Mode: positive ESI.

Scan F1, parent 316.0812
70.0660 = 10 C4H8N+, 84.0452 = 19 C4H6NO+, 84.0814 = 11, 86.0971 = 12, 95.0134 = 100 C5H3O2+, 109.0291 = 18 C6H5O2+, 112.0761 = 9, 140.0711 = 14, 176.0710 = 14 C10H10NO2+, 187.0395 = 54 C11H7O3+, 192.0657 = 16 C10H10NO3+, 202.0500 = 11 C11H8NO3+, 220.0611 = 24 C11H10NO4+ (C5H4O2 lost), 248.0562 = 18 C12H10NO5+ (C4H4O lost), 252.0653 = 10, 270.0771 = 17 C15H12NO4+ (CH2O2 lost), 299.1762 = 8, 316.0836 = 16 C16H14NO6+ precursor
Result: C16H14NO6+; most likely C16H13NO6 as [M+H]+. No structure assigned. Eluted at 8.5 min.

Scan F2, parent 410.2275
70.0659 = 96 C4H8N+, 72.0815 = 13 C4H10N+, 81.0342 = 27 C5H5O+, 86.0971 = 24 C5H12N+, 96.0450 = 13 C5H6NO+, 110.0712 = 7 C5H8N3+, 116.0704 = 8 C5H10NO2+, 147.0916 = 8 C9H11N2+, 152.1071 = 13 C9H14NO+, 154.0867 = 100 C8H12NO2+, 179.0707 = 66 C10H11O3+, 214.1066 = 8, 230.1371 = 8, 251.1396 = 56 C13H19N2O3+, 279.1345 = 21 C14H19N2O4+, 307.1411 = 18, 322.1649 = 16, 350.1592 = 19
Result: C20H32N3O6+; most likely C20H31N3O6 as [M+H]+. No structure assigned. Eluted at 8.7 min.

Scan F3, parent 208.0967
84.0451 = 6 C4H6NO+, 84.0814 = 9 C5H10N+, 84.9604 = 16, 112.0762 = 100 C6H10NO+ (C5H4O2 lost), 125.9867 = 7, 134.0603 = 6 C8H8NO+ (C3H6O2 lost), 140.0710 = 47 C7H10NO2+ (C4H4O lost), 162.0552 = 13 C9H8NO2+ (C2H6O lost), 180.0657 = 6 C9H10NO3+ (C2H4 lost), 190.0868 = 6 C11H12NO2+ (H2O lost), 208.0968 = 35 C11H14NO3+ precursor
Result: Composition C11H14NO3+; not identified further. Likely class: Organooxygen compounds. Eluted at 8.5 min.

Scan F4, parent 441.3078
70.0659 = 67 C4H8N+, 72.0815 = 19 C4H10N+, 73.0290 = 9 C3H5O2+, 86.0971 = 62 C5H12N+, 97.0291 = 15 C5H5O2+, 115.0396 = 10 C5H7O3+, 116.0713 = 18 C5H10NO2+, 169.1341 = 49 C9H17N2O+, 177.0551 = 100 C10H9O3+, 183.1495 = 20 C10H19N2O+, 185.1658 = 13 C10H21N2O+, 197.1290 = 58 C10H17N2O2+, 211.1450 = 21 C11H19N2O2+, 213.1600 = 18 C11H21N2O2+, 229.1555 = 20 C11H21N2O3+, 245.1857 = 11, 328.2256 = 11, 357.1816 = 20
Result: C22H41N4O5+; most likely C22H40N4O5 as [M+H]+. No structure assigned. Eluted at 8.5 min.

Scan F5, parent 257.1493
70.0659 = 10 C4H8N+, 72.0816 = 14 C4H10N+, 81.0344 = 7 C5H5O+, 84.0816 = 11 C5H10N+, 86.0972 = 19 C5H12N+, 130.0867 = 100 C6H12NO2+, 144.1024 = 67 C7H14NO2+, 155.1547 = 20 C9H19N2+, 158.0607 = 6 C10H8NO+ (C2H13NO3 lost), 159.0642 = 11, 183.1499 = 16 C10H19N2O+ (C2H2O3 lost), 197.0798 = 6, 211.1444 = 13 C11H19N2O2+ (CH2O2 lost), 214.0842 = 4, 215.0905 = 18, 239.0903 = 8, 239.1418 = 4
Result: C12H21N2O4+; most likely C12H20N2O4 as [M+H]+. No structure assigned. Likely class: Carboxylic acids and derivatives. Eluted at 8.7 min.

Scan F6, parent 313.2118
69.0707 = 8 C5H9+, 70.0659 = 3 C4H8N+, 72.0816 = 4 C4H10N+, 81.0342 = 3 C5H5O+, 86.0971 = 7 C5H12N+, 151.0397 = 4 C8H7O3+, 152.1069 = 3 C9H14NO+, 154.0869 = 7 C8H12NO2+, 154.1232 = 6 C9H16NO+, 156.1388 = 6 C9H18NO+, 168.1022 = 3 C9H14NO2+, 180.0660 = 10, 181.1340 = 37 C10H17N2O+, 227.0823 = 6, 230.0654 = 3, 241.1194 = 3 C11H17N2O4+ (C5H12 lost), 268.1198 = 8, 313.2124 = 100 C16H29N2O4+ precursor
Result: Ion formula probably C16H29N2O4+. Eluted at 8.5 min.

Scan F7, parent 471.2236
70.0659 = 100 C4H8N+, 116.0711 = 35 C5H10NO2+, 120.0812 = 27 C8H10N+, 181.0976 = 26 C9H13N2O2+, 209.0925 = 20 C10H13N2O3+, 263.1394 = 57 C14H19N2O3+
Result: C24H31N4O6+; most likely C24H30N4O6 as [M+H]+. No structure assigned. Likely class: Polypeptides. Eluted at 8.7 min.
Ranked candidates: O=C1CCC(C(=O)N2CCCC2C(=O)NC(Cc2ccccc2)C(=O)N2CCCC2C(=O)O)N1 as [M+H]+ (in silico), p=0.07 | O=C1CCC(C(=O)N2CCCC2C(=O)N2CCCC2C(=O)NC(Cc2ccccc2)C(=O)O)N1 as [M+H]+ (in silico), p=0.05 | NC(CCC(=O)O)C(=O)N1CCCC1C(=O)NC(Cc1ccccc1)C(=O)N1CCCC1C(=O)O as [M+H-H2O]+ (in silico), p=0.03 | none of these, p=0.85

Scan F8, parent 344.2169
70.0659 = 20 C4H8N+, 72.0816 = 100 C4H10N+, 81.0341 = 11 C5H5O+, 86.0972 = 97 C5H12N+, 116.0708 = 8 C5H10NO2+, 185.1652 = 29 C10H21N2O+, 188.1076 = 9 C12H14NO+, 199.1810 = 26 C11H23N2O+, 214.1266 = 7, 230.0833 = 9, 231.1704 = 10 C11H23N2O3+, 232.0979 = 13, 284.1284 = 7, 285.1603 = 16, 286.1439 = 11, 298.1852 = 16, 326.1018 = 16, 326.1404 = 19
Result: C16H30N3O5+; most likely C16H29N3O5 as [M+H]+. No structure assigned. Eluted at 8.7 min.

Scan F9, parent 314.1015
70.0659 = 20 C4H8N+, 72.0815 = 12, 86.0972 = 38, 105.0703 = 11 C8H9+, 109.0288 = 13 C6H5O2+, 120.0449 = 21 C7H6NO+, 128.0712 = 16 C6H10NO2+, 188.1075 = 21, 197.1289 = 19, 216.0667 = 12 C12H10NO3+ (C5H6O2 lost), 216.1253 = 11, 227.0821 = 14, 245.0476 = 11, 266.1180 = 75, 279.0672 = 11 C17H11O4+ (H2O + NH3 lost), 296.0928 = 100 C17H14NO4+ (H2O lost), 296.1298 = 17, 314.1021 = 91 C17H16NO5+ precursor
Result: Best formula C17H15NO5 as [M+H]+; not identified further. Eluted at 8.7 min.

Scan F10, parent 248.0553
81.0343 = 44 C5H5O+, 84.0452 = 84 C4H6NO+, 86.0972 = 23, 106.0294 = 23 C6H4NO+, 109.0290 = 91 C6H5O2+, 140.0346 = 100 C6H6NO3+, 145.0652 = 38 C10H9O+, 159.0809 = 48, 187.0759 = 54, 189.0909 = 27, 192.0660 = 40 C10H10NO3+ (C2O2 lost), 202.0516 = 41 C11H8NO3+ (CH2O2 lost), 202.0867 = 88, 217.0508 = 28, 220.0612 = 47 C11H10NO4+ (CO lost), 220.0974 = 26, 230.0814 = 36, 248.0561 = 38 C12H10NO5+ precursor
Result: C12H10NO5+; most likely C12H9NO5 as [M+H]+. No structure assigned. Eluted at 8.6 min.

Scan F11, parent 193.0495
95.0133 = 5 C5H3O2+ (C5H6O2 lost), 147.0443 = 10 C9H7O2+ (CH2O2 lost), 175.0393 = 100 C10H7O3+ (H2O lost), 193.0499 = 46 C10H9O4+ precursor
Result: C10H9O4+; most likely C10H8O4 as [M+H]+. No structure assigned. Eluted at 8.6 min.
Ranked candidates for C10H8O4 [M+H]+: furan-2-yl-[5-(hydroxymethyl)furan-2-yl]methanone, O=C(c1ccco1)c1ccc(CO)o1, p=0.21 | Furoin, O=C(c1ccco1)C(O)c1ccco1, p=0.07 | none of these, p=0.72

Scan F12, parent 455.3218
70.0660 = 43 C4H8N+, 72.0815 = 13 C4H10N+, 81.0342 = 11 C5H5O+, 84.0451 = 7 C4H6NO+, 86.0972 = 100 C5H12N+, 97.0289 = 6 C5H5O2+, 102.0552 = 6 C4H8NO2+, 116.0710 = 40 C5H10NO2+, 120.0814 = 7 C8H10N+, 150.0906 = 6, 199.1810 = 51 C11H23N2O+, 213.1242 = 7 C10H17N2O3+, 227.1761 = 57 C12H23N2O2+, 229.1556 = 42 C11H21N2O3+, 294.1607 = 7, 323.0919 = 6, 437.1782 = 5, 438.1548 = 8
Result: C23H43N4O5+; most likely C23H42N4O5 as [M+H]+. No structure assigned. Eluted at 8.7 min.

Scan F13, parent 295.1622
84.0452 = 8 C4H6NO+, 86.0972 = 5 C5H12N+, 131.0495 = 8 C9H7O+, 136.0399 = 6 C7H6NO2+, 140.0687 = 23 C5H11NNaO2+, 146.0843 = 6, 147.0921 = 12 C9H11N2+, 148.0190 = 19, 166.0296 = 14, 166.0866 = 15 C9H12NO2+, 181.0612 = 15, 182.0797 = 6 C7H13NNaO3+, 196.0760 = 16, 196.0947 = 100 C8H15NNaO3+ (C5H9NO lost), 213.1022 = 6, 249.1246 = 16, 250.1075 = 41, 295.1645 = 67 C13H24N2NaO4+ precursor
Result: C13H24N2NaO4+; most likely C13H24N2O4 as [M+Na]+. No structure assigned. Likely class: Carboxylic acids and derivatives. This ion alone may not settle the call. Eluted at 8.8 min.

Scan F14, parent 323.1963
69.0706 = 4 C5H9+, 86.0971 = 16 C5H12N+, 96.0450 = 37 C5H6NO+, 130.0866 = 4 C6H12NO2+, 132.1023 = 15 C6H14NO2+, 140.1073 = 5 C8H14NO+, 164.1073 = 3 C10H14NO+, 182.1544 = 4 C11H20NO+, 210.0742 = 2, 277.1916 = 5 C16H25N2O2+ (CH2O2 lost), 323.1971 = 100 C17H27N2O4+ precursor
Result: Composition C17H27N2O4+; not identified further. Likely class: Carboxylic acids and derivatives. Eluted at 8.6 min.

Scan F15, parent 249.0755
117.0701 = 14 C9H9+, 131.0861 = 24 C10H11+, 145.0652 = 45 C10H9O+, 157.0651 = 19 C11H9O+ (C2H4O4 lost), 159.0809 = 86 C11H11O+ (C2H2O4 lost), 161.0963 = 27 C11H13O+ (C2O4 lost), 171.0808 = 18 C12H11O+ (CH2O4 lost), 173.0602 = 27 C11H9O2+ (C2H4O3 lost), 187.0758 = 100 C12H11O2+ (CH2O3 lost), 189.0549 = 19 C11H9O3+ (C2H4O2 lost), 189.0913 = 57, 199.0755 = 14, 204.0793 = 36 C12H12O3+•, 216.0788 = 14, 217.0504 = 28 C12H9O4+ (CH4O lost), 221.1169 = 20, 231.0293 = 15, 231.1028 = 40
Result: Composition C13H13O5+; not identified further. Eluted at 8.5 min.

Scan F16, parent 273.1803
72.0816 = 21 C4H10N+, 81.0342 = 10 C5H5O+, 86.0972 = 25 C5H12N+, 118.0869 = 20 C5H12NO2+, 124.0399 = 5 C6H6NO2+, 128.1075 = 100 C7H14NO+, 151.0757 = 9, 156.1021 = 12 C8H14NO2+, 158.0605 = 21, 186.0555 = 20, 186.0918 = 6, 196.0761 = 5, 214.0868 = 19, 228.1024 = 8, 232.0969 = 5, 238.0869 = 12, 256.0972 = 37
Result: C13H25N2O4+; most likely C13H24N2O4 as [M+H]+. No structure assigned. Likely class: Carboxylic acids and derivatives. Eluted at 8.8 min.

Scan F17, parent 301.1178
70.0659 = 27 C4H8N+, 72.0816 = 7 C4H10N+, 86.0972 = 33, 99.0447 = 15 C5H7O2+, 116.0712 = 100 C5H10NO2+, 124.0763 = 13 C7H10NO+, 132.1024 = 12, 142.0867 = 13 C7H12NO2+, 144.1024 = 7, 152.0716 = 12 C8H10NO2+, 158.1179 = 49, 170.0817 = 7 C8H12NO3+, 227.1194 = 33 C14H15N2O+ (C2H2O3 lost), 255.1134 = 22 C15H15N2O2+ (CH2O2 lost), 273.1219 = 11, 283.1097 = 10 C16H15N2O3+ (H2O lost), 283.1463 = 8, 301.1197 = 77 C16H17N2O4+ precursor
Result: C16H17N2O4+; most likely C16H16N2O4 as [M+H]+. No structure assigned. Eluted at 8.6 min.

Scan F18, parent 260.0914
70.0659 = 98 C4H8N+, 72.0816 = 8, 81.0343 = 6 C5H5O+, 86.0971 = 9, 98.0606 = 5 C5H8NO+, 118.0865 = 5, 121.0651 = 8 C8H9O+, 136.0761 = 100 C8H10NO+, 164.0714 = 5 C9H10NO2+ (C5H4O2 lost), 214.0871 = 5 C13H12NO2+ (CH2O2 lost), 215.1194 = 5, 232.0974 = 5 C13H14NO3+ (CO lost), 233.1293 = 14, 242.0812 = 12 C14H12NO3+ (H2O lost), 243.1137 = 17, 260.0926 = 29 C14H14NO4+ precursor
Result: Composition C14H14NO4+; not identified further. Eluted at 8.6 min.

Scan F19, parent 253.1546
140.0710 = 4 C7H10NO2+, 165.1026 = 100 C9H13N2O+ (C4H8O2 lost), 193.0981 = 4 C10H13N2O2+ (C3H8O lost), 235.0605 = 15, 235.1490 = 7, 253.1578 = 48 C13H21N2O3+ precursor
Result: Composition C13H21N2O3+; not identified further. Eluted at 8.6 min.

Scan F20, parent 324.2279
70.0659 = 30 C4H8N+, 81.0342 = 37 C5H5O+, 86.0970 = 13 C5H12N+, 96.0449 = 6 C5H6NO+, 97.0766 = 11 C5H9N2+, 108.0449 = 8 C6H6NO+, 111.0923 = 15 C6H11N2+, 144.0810 = 14 C10H10N+, 166.1230 = 9 C10H16NO+, 183.1496 = 28 C10H19N2O+, 211.1447 = 11 C11H19N2O2+, 217.0979 = 29, 252.1027 = 9, 278.1318 = 14, 278.2226 = 5, 292.0694 = 5, 306.2068 = 9, 324.2310 = 100 C17H30N3O3+ precursor
Result: Ion formula probably C17H30N3O3+. This ion alone may not settle the call. Eluted at 8.7 min.

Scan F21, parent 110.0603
55.0551 = 10 C4H7+ (C2HNO lost), 67.0425 = 7, 77.9995 = 10, 82.0658 = 100 C5H8N+ (CO lost), 83.0499 = 7 C5H7O+ (HCN lost), 87.0048 = 9, 110.0606 = 98 C6H8NO+ precursor
Result: Composition C6H8NO+; not identified further. Possibly formed in the source. Eluted at 8.7 min.

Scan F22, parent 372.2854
70.0658 = 5 C4H8N+, 86.0972 = 9 C5H12N+, 100.1128 = 100 C6H14N+, 137.0600 = 5 C8H9O2+, 175.0752 = 4 C11H11O2+, 201.0549 = 5, 213.1972 = 8 C12H25N2O+, 214.1086 = 5 C10H16NO4+, 219.0656 = 5
Result: C19H38N3O4+; most likely C19H37N3O4 as [M+H]+. No structure assigned. Eluted at 8.6 min.

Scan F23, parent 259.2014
72.0816 = 16 C4H10N+, 86.0972 = 100 C5H12N+, 100.0762 = 10 C5H10NO+, 112.0397 = 4 C5H6NO2+, 131.0497 = 6 C9H7O+, 132.1023 = 22 C6H14NO2+, 146.1179 = 25 C7H16NO2+, 163.0757 = 8, 172.1336 = 5 C9H18NO2+ (C4H9NO lost), 200.1286 = 16 C10H18NO3+ (C3H9N lost), 214.0869 = 10, 242.0817 = 4
Result: C13H27N2O3+; most likely C13H26N2O3 as [M+H]+. No structure assigned. Likely class: Carboxylic acids and derivatives. Eluted at 8.7 min.

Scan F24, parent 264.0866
70.0659 = 100 C4H8N+, 71.0692 = 33, 81.0341 = 5 C5H5O+, 110.0718 = 12, 116.0712 = 22 C5H10NO2+, 117.0746 = 11, 120.0812 = 17 C8H10N+, 121.0848 = 14, 125.0237 = 6 C6H5O3+, 176.0717 = 6 C10H10NO2+ (C3H4O3 lost), 204.0659 = 12 C11H10NO3+ (C2H4O2 lost), 218.0822 = 21 C12H12NO3+ (CH2O2 lost), 218.1180 = 9, 236.0926 = 13 C12H14NO4+ (CO lost), 241.0291 = 6, 246.0772 = 11 C13H12NO4+ (H2O lost), 246.1129 = 16, 264.0887 = 15 C13H14NO5+ precursor
Result: Composition C13H14NO5+; not identified further. Eluted at 8.5 min.

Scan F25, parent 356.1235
70.0659 = 7 C4H8N+, 86.0972 = 8, 137.0603 = 5 C8H9O2+, 199.0871 = 33 C12H11N2O+, 209.0715 = 16 C13H9N2O+, 227.0821 = 100 C13H11N2O2+, 310.1167 = 6, 356.1227 = 18 C18H18N3O5+ precursor
Result: Formula only (level 4): C18H17N3O5, [M+H]+. Eluted at 8.8 min.

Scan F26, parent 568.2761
70.0659 = 68 C4H8N+, 86.0971 = 6 C5H12N+, 116.0711 = 13 C5H10NO2+, 120.0812 = 33 C8H10N+, 213.1240 = 100 C10H17N2O3+, 217.1344 = 12 C13H17N2O+, 245.1296 = 11 C14H17N2O2+
Result: Composition C29H38N5O7+; not identified further. Eluted at 8.7 min.

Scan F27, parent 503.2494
70.0660 = 92 C4H8N+, 86.0972 = 13 C5H12N+, 116.0712 = 100 C5H10NO2+, 120.0813 = 61 C8H10N+, 197.1301 = 5 C10H17N2O2+, 198.1127 = 6 C10H16NO3+, 241.0815 = 7, 263.1398 = 20 C14H19N2O3+, 279.1352 = 49 C14H19N2O4+
Result: C25H35N4O7+; most likely C25H34N4O7 as [M+H]+. No structure assigned. Eluted at 8.6 min.

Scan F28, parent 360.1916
70.0659 = 87 C4H8N+, 86.0972 = 10 C5H12N+, 98.0607 = 6 C5H8NO+, 116.0712 = 5 C5H10NO2+, 120.0813 = 10 C8H10N+, 126.0554 = 11 C6H8NO2+, 167.0826 = 5 C8H11N2O2+, 195.1141 = 5 C10H15N2O2+, 202.0870 = 4 C12H12NO2+, 213.1243 = 10 C10H17N2O3+, 217.1341 = 13 C13H17N2O+, 245.1296 = 5 C14H17N2O2+, 263.1396 = 100 C14H19N2O3+ (C5H7NO lost), 333.1031 = 7, 342.1364 = 7, 351.1126 = 10, 360.1895 = 50 C19H26N3O4+ precursor
Result: Composition C19H26N3O4+; not identified further. Likely class: Polypeptides. Eluted at 8.8 min.

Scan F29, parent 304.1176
70.0660 = 17 C4H8N+, 81.0343 = 10 C5H5O+, 84.0450 = 9 C4H6NO+, 86.0973 = 16 C5H12N+, 116.0711 = 9 C5H10NO2+, 162.0553 = 9 C9H8NO2+, 188.0715 = 14 C11H10NO2+, 206.0822 = 9 C11H12NO3+ (C5H6O2 lost), 216.0664 = 20 C12H10NO3+ (C4H8O2 lost), 226.0866 = 23 C14H12NO2+ (C2H6O3 lost), 240.1027 = 8 C15H14NO2+ (CH2O2 + H2O lost), 244.0960 = 10, 258.1125 = 17, 268.0968 = 38, 286.1077 = 67 C16H16NO4+ (H2O lost), 287.1058 = 9, 287.1458 = 15, 304.1176 = 100 C16H18NO5+ precursor
Result: Composition C16H18NO5+; not identified further. Eluted at 8.6 min.

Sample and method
Source given for the study: cereal vinegar sediment (food)
MS platform: Q Exactive HF-X
Preparation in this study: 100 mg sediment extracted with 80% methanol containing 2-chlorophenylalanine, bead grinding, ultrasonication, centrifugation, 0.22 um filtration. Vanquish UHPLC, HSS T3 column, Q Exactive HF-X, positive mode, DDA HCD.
Material: cereal vinegar sediment
Extract: 80% methanol
Method: positive mode, HSS T3, Q Exactive HF-X
Study: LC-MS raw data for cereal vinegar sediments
